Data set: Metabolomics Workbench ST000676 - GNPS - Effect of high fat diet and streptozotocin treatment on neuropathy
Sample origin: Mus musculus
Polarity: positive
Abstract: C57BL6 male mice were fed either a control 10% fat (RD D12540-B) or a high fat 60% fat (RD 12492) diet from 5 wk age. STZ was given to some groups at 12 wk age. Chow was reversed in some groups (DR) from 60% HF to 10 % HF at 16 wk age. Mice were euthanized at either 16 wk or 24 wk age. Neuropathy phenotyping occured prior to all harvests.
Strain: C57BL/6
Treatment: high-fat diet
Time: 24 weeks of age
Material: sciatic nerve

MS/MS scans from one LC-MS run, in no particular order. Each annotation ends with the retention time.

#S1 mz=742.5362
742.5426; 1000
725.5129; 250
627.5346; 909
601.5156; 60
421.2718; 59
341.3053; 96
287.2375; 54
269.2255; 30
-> Ion formula C41H77NO8P+; adduct and structure open. Retention time: 748 s.
Assigned peaks: 287.2375 C20H31O+ | 341.3053 C21H41O3+ | 421.2718 C21H42O6P+ | 725.5129 C41H74O8P+ (loss of NH3) | 742.5426 precursor

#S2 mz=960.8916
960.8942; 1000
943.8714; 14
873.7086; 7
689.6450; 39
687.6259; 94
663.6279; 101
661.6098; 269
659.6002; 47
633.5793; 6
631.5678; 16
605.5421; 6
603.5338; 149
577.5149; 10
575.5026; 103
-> triacylglycerol; TG 58:2; C61H114O6; [M+NH4]+. Retention time: 680 s.
Assigned peaks: 575.5026 C37H67O4+ | 603.5338 C39H71O4+ | 631.5678 C41H75O4+ | 659.6002 C43H79O4+ | 663.6279 C43H83O4+ | 687.6259 C45H83O4+ | 689.6450 C45H85O4+ | 943.8714 C61H115O6+ (loss of NH3) | 960.8942 precursor

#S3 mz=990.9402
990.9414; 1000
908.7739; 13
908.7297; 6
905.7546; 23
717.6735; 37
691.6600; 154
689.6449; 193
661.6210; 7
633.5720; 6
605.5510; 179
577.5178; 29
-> [M+NH4]+ of TG 60:1, C63H120O6 (rule-based lipid annotation). Retention time: 714 s.
Assigned peaks: 577.5178 C37H69O4+ | 605.5510 C39H73O4+ | 689.6449 C45H85O4+ | 691.6600 C45H87O4+ | 717.6735 C47H89O4+ | 990.9414 precursor

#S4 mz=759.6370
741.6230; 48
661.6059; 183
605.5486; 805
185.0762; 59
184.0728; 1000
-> Fragments are those of a sphingomyelin. Mass fits SM 38:1;O2, C43H87N2O6P, as [M+H]+. Retention time: 745 s.
Assigned peaks: 184.0728 C5H15NO4P+

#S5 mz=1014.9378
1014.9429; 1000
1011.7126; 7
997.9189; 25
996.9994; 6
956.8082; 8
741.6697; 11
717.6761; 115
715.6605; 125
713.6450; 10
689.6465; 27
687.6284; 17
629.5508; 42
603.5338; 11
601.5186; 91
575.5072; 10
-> triacylglycerol; TG 62:3; C65H120O6; [M+NH4]+. Retention time: 699 s.
Assigned peaks: 575.5072 C37H67O4+ | 601.5186 C39H69O4+ | 603.5338 C39H71O4+ | 629.5508 C41H73O4+ | 687.6284 C45H83O4+ | 689.6465 C45H85O4+ | 713.6450 C47H85O4+ | 715.6605 C47H87O4+ | 717.6761 C47H89O4+ | 997.9189 C65H121O6+ (loss of NH3) | 1014.9429 precursor

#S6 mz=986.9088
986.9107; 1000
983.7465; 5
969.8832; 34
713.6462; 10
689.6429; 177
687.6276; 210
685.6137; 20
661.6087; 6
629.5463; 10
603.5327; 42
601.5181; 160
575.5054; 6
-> [M+NH4]+ of TG 60:3, C63H116O6 (rule-based lipid annotation). Retention time: 681 s.
Assigned peaks: 601.5181 C39H69O4+ | 603.5327 C39H71O4+ | 685.6137 C45H81O4+ | 687.6276 C45H83O4+ | 689.6429 C45H85O4+ | 713.6462 C47H85O4+ | 969.8832 C63H117O6+ (loss of NH3) | 986.9107 precursor

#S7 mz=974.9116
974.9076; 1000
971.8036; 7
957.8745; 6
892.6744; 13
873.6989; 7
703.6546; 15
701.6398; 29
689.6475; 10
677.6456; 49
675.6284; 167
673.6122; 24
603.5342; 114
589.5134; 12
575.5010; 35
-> Level 3: TG 59:2 | C62H116O6 | [M+NH4]+. Only the total of carbons and double bonds is known. Retention time: 689 s.
Assigned peaks: 575.5010 C37H67O4+ | 603.5342 C39H71O4+ | 673.6122 C44H81O4+ | 675.6284 C44H83O4+ | 677.6456 C44H85O4+ | 689.6475 C45H85O4+ | 974.9076 precursor
